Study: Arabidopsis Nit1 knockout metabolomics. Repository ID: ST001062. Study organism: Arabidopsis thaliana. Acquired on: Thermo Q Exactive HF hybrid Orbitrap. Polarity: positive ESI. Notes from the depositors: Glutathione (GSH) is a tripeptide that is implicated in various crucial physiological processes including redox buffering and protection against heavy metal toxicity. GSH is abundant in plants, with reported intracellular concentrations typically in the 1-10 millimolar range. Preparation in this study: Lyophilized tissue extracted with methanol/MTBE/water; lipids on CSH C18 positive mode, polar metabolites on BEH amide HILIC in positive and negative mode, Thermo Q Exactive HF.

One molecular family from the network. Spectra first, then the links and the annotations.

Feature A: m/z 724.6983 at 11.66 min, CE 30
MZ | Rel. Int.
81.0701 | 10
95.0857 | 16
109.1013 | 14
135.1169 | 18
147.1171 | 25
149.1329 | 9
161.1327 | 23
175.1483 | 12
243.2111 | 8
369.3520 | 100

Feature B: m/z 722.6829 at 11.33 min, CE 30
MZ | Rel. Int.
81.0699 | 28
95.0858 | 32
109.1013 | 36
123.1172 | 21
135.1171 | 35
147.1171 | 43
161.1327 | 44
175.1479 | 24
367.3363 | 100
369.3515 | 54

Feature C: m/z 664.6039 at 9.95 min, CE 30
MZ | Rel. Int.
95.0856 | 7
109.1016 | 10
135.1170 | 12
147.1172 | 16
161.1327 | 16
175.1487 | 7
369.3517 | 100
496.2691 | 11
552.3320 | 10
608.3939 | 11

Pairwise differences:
A = B +H2 (2.0154)
A = C +C4H12 (60.0944)

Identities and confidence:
A: [M+NH4]+ of CE 22:1, C49H86O2 (rule-based lipid annotation). The chain is known only by its carbons and double bonds.
B: Level 3: CE 22:2 | C49H84O2 | [M+NH4]+.
C: cholesteryl ester; CE 18:3; C45H74O2; [M+NH4]+.
